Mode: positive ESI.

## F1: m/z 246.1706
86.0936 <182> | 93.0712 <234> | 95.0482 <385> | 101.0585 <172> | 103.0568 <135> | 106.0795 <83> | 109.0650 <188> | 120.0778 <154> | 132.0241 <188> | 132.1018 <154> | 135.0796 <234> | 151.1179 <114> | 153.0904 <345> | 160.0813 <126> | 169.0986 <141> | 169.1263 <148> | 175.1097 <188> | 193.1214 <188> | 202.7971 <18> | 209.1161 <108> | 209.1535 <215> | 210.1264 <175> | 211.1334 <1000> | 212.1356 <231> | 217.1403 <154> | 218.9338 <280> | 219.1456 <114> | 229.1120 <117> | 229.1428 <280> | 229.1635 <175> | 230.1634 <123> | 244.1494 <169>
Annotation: The ion is C12H24NO4+. Confidence 0.98. Observed at 145 s.
Peak formulas, by exact mass: m/z 229.1428 C12H21O4+ (loss of NH3); m/z 211.1334 C12H19O3+ (loss of H2O + NH3); m/z 193.1214 C12H17O2+ (loss of 2 H2O + NH3); m/z 153.0904 C9H13O2+ (loss of C3H11NO2); m/z 135.0796 C9H11O+; m/z 132.1018 C6H14NO2+; m/z 109.0650 C7H9O+; m/z 101.0585 C5H9O2+; m/z 95.0482 C6H7O+; m/z 93.0712 C7H9+

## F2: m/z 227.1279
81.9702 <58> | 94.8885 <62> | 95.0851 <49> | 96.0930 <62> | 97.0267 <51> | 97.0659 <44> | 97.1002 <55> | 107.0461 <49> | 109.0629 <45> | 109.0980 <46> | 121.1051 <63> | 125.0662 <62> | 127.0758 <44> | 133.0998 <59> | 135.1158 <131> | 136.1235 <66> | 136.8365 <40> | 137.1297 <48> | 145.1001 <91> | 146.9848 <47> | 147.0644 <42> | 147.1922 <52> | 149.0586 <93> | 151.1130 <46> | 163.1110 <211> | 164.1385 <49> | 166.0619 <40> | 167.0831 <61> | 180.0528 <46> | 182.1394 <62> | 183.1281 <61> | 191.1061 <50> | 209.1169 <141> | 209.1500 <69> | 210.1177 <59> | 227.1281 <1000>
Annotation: The ion is C12H19O4+. Confidence 0.97. Observed at 228 s.
Peak formulas, by exact mass: m/z 227.1281 precursor; m/z 209.1169 C12H17O3+ (loss of H2O); m/z 191.1061 C12H15O2+ (loss of 2 H2O); m/z 163.1110 C11H15O+ (loss of CH2O2 + H2O); m/z 151.1130 C10H15O+ (loss of C2H4O3); m/z 149.0586 C9H9O2+ (loss of C3H10O2); m/z 147.0644 C6H11O4+ (loss of C6H8); m/z 145.1001 C11H13+ (loss of CH6O4); m/z 135.1158 C10H15+ (loss of C2H4O4); m/z 133.0998 C10H13+ (loss of C2H6O4); m/z 127.0758 C7H11O2+; m/z 97.1002 C7H13+; m/z 97.0659 C6H9O+; m/z 95.0851 C7H11+

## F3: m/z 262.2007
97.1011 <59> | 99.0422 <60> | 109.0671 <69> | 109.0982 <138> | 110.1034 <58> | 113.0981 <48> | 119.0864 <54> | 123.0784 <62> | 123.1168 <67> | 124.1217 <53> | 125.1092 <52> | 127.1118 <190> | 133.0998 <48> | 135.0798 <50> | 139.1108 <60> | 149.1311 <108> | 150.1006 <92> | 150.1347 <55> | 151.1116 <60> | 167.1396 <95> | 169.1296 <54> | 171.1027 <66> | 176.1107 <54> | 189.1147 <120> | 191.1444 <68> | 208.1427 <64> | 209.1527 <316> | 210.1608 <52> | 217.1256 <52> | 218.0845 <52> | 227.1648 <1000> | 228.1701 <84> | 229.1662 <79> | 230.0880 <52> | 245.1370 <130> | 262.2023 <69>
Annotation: Ion C13H28NO4+, likely [M+NH4]+ of C13H24O4; structure open. Confidence 0.93. Observed at 181 s.
Peak formulas, by exact mass: m/z 262.2023 precursor; m/z 227.1648 C13H23O3+ (loss of H2O + NH3); m/z 209.1527 C13H21O2+ (loss of 2 H2O + NH3); m/z 191.1444 C13H19O+ (loss of H9NO3); m/z 151.1116 C10H15O+; m/z 149.1311 C11H17+; m/z 139.1108 C9H15O+; m/z 135.0798 C9H11O+; m/z 133.0998 C10H13+; m/z 127.1118 C8H15O+; m/z 123.1168 C9H15+; m/z 119.0864 C9H11+; m/z 97.1011 C7H13+

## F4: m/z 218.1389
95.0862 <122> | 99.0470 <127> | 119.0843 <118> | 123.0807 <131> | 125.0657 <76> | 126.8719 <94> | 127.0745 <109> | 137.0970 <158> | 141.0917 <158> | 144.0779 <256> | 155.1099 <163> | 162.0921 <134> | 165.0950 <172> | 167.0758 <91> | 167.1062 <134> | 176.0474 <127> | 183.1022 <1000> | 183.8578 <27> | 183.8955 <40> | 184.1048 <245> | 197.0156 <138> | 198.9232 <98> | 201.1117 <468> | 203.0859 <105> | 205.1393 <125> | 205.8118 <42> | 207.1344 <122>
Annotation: Ion C10H20NO4+, likely [M+NH4]+ of C10H16O4; structure open. Confidence 0.91. Observed at 126 s.
Structure candidates for C10H16O4 [M+NH4]+, most likely first: 6,9-dioxo-decanoic acid, CC(=O)CCC(=O)CCCCC(=O)O 31%; 2-[1-(carboxymethyl)cyclohexyl]acetic acid, O=C(O)CC1(CC(=O)O)CCCCC1 5%; none of these 64%
Peak formulas, by exact mass: m/z 201.1117 C10H17O4+ (loss of NH3); m/z 183.1022 C10H15O3+ (loss of H2O + NH3); m/z 141.0917 C8H13O2+ (loss of C2H7NO2); m/z 137.0970 C9H13O+ (loss of CH7NO3); m/z 127.0745 C7H11O2+ (loss of C3H9NO2); m/z 123.0807 C8H11O+ (loss of C2H9NO3); m/z 119.0843 C9H11+ (loss of CH9NO4); m/z 95.0862 C7H11+

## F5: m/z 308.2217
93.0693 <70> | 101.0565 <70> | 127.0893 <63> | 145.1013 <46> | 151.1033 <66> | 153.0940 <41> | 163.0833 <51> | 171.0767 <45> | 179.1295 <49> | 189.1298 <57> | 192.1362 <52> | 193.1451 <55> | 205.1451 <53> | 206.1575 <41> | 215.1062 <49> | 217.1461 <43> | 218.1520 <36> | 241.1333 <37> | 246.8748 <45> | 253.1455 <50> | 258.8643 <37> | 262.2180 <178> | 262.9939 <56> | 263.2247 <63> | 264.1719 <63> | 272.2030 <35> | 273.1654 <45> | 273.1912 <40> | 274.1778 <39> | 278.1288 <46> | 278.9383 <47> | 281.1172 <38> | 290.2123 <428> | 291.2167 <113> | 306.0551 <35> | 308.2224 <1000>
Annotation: The ion is C18H30NO3+. Confidence 0.96. Observed at 228 s.
Structure candidates for C18H29NO3 [M+H]+, most likely first: O=C(O)CC1(CN2CC3(CCCCC3)CC2=O)CCCCC1 18%; none of these 82%
Peak formulas, by exact mass: m/z 308.2224 precursor; m/z 290.2123 C18H28NO2+ (loss of H2O); m/z 274.1778 C17H24NO2+ (loss of CH6O); m/z 272.2030 C18H26NO+ (loss of 2 H2O); m/z 262.2180 C17H28NO+ (loss of CH2O2); m/z 218.1520 C14H20NO+ (loss of C4H10O2); m/z 145.1013 C11H13+; m/z 93.0693 C7H9+

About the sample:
Species: Homo sapiens
Instrument: maXis
Study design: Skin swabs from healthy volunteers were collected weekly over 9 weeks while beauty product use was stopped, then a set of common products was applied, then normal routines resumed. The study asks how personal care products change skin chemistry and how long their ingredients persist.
Sample metadata: treatment: personal products resumed; material: skin swab, Face; time: week 8; method: C18 positive ESI, maXis Q-TOF; clinical group: healthy
Study: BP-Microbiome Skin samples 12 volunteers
